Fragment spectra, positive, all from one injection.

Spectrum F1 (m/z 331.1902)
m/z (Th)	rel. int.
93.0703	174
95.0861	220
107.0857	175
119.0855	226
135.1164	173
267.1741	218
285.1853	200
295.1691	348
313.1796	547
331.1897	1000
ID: Composition C20H27O4+; not identified further. RT 452 s.
Annotated peaks: 331.1897 precursor; 313.1796 C20H25O3+; 295.1691 C20H23O2+; 285.1853 C19H25O2+; 267.1741 C19H23O+; 135.1164 C10H15+; 119.0855 C9H11+; 107.0857 C8H11+; 95.0861 C7H11+; 93.0703 C7H9+

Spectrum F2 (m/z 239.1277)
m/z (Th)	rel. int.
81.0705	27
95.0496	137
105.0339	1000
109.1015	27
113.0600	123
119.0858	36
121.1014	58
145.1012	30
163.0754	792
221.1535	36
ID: C13H19O4+; most likely C13H18O4 as [M+H]+. No structure assigned. Likely class: Benzene and substituted derivatives. RT 452 s.
Annotated peaks: 163.0754 C10H11O2+; 121.1014 C9H13+; 113.0600 C6H9O2+; 105.0339 C7H5O+; 95.0496 C6H7O+

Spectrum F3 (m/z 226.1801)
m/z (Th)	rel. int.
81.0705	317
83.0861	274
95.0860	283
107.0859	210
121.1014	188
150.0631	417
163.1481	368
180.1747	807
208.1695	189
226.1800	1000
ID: Composition C13H24NO2+; not identified further. RT 453 s.
Annotated peaks: 226.1800 precursor; 208.1695 C13H22NO+; 180.1747 C12H22N+; 163.1481 C12H19+; 121.1014 C9H13+; 107.0859 C8H11+; 95.0860 C7H11+; 83.0861 C6H11+; 81.0705 C6H9+

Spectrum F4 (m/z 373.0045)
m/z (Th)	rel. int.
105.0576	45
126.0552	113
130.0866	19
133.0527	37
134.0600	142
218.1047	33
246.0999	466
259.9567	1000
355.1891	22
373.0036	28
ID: No confident match or formula. RT 454 s.

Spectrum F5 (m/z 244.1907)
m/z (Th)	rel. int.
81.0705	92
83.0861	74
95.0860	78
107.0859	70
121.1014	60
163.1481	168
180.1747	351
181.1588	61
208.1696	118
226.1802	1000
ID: C13H26NO3+; most likely C13H25NO3 as [M+H]+. No structure assigned. Likely class: Fatty Acyls. RT 455 s.
Structure candidates for C13H25NO3 [M+H]+, most likely first: 13-amino-13-oxotridecanoic acid, NC(=O)CCCCCCCCCCCC(=O)O (in silico), p=0.21; other, p=0.79
Annotated peaks: 226.1802 C13H24NO2+; 208.1696 C13H22NO+; 181.1588 C12H21O+; 180.1747 C12H22N+; 163.1481 C12H19+; 121.1014 C9H13+; 107.0859 C8H11+; 95.0860 C7H11+; 83.0861 C6H11+; 81.0705 C6H9+

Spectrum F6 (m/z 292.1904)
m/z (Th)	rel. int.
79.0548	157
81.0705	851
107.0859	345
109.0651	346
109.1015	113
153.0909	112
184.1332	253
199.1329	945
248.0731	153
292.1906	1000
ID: Composition C17H26NO3+; not identified further. RT 457 s.
Annotated peaks: 292.1906 precursor; 199.1329 C11H19O3+; 184.1332 C10H18NO2+; 153.0909 C9H13O2+; 109.1015 C8H13+; 109.0651 C7H9O+; 107.0859 C8H11+; 81.0705 C6H9+; 79.0548 C6H7+

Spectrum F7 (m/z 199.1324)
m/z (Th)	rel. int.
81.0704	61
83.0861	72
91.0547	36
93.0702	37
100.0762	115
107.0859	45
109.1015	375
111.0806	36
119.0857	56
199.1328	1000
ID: Composition C11H19O3+; not identified further. RT 459 s.
Annotated peaks: 199.1328 precursor; 119.0857 C9H11+; 111.0806 C7H11O+; 109.1015 C8H13+; 107.0859 C8H11+; 93.0702 C7H9+; 91.0547 C7H7+; 83.0861 C6H11+; 81.0704 C6H9+

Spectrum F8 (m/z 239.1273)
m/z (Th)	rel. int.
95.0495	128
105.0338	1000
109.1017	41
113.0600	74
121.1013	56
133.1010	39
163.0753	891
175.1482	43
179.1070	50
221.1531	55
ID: C13H19O4+; most likely C13H18O4 as [M+H]+. No structure assigned. RT 464 s.
Annotated peaks: 179.1070 C11H15O2+; 163.0753 C10H11O2+; 121.1013 C9H13+; 113.0600 C6H9O2+; 109.1017 C8H13+; 105.0338 C7H5O+; 95.0495 C6H7O+

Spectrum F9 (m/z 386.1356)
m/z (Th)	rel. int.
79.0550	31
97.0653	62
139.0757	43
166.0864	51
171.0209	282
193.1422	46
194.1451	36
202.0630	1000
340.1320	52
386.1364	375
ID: No annotation. RT 467 s.

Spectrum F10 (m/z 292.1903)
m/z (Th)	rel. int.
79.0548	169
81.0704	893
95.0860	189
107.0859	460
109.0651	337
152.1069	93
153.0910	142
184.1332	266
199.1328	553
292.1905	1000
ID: Composition C17H26NO3+; not identified further. RT 468 s.
Annotated peaks: 292.1905 precursor; 199.1328 C11H19O3+; 184.1332 C10H18NO2+; 153.0910 C9H13O2+; 152.1069 C9H14NO+; 109.0651 C7H9O+; 107.0859 C8H11+; 95.0860 C7H11+; 81.0704 C6H9+; 79.0548 C6H7+

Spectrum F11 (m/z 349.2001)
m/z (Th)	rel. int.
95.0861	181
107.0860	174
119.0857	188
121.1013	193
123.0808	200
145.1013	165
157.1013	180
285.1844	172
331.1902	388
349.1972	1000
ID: Unknown. RT 471 s.

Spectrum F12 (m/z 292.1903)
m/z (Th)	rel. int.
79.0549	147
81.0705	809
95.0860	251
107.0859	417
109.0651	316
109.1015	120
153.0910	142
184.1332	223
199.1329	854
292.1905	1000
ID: Composition C17H26NO3+; not identified further. RT 475 s.
Annotated peaks: 292.1905 precursor; 199.1329 C11H19O3+; 184.1332 C10H18NO2+; 153.0910 C9H13O2+; 109.1015 C8H13+; 109.0651 C7H9O+; 107.0859 C8H11+; 95.0860 C7H11+; 81.0705 C6H9+; 79.0549 C6H7+

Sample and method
Source given for the study: environmental samples
Acquired on: Q Exactive
Preparation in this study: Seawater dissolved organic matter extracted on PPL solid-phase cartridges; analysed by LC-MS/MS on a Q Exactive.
Extract: PPL solid phase extraction
Material: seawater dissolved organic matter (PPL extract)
Setting: coastal survey (MBHUI)
Dataset: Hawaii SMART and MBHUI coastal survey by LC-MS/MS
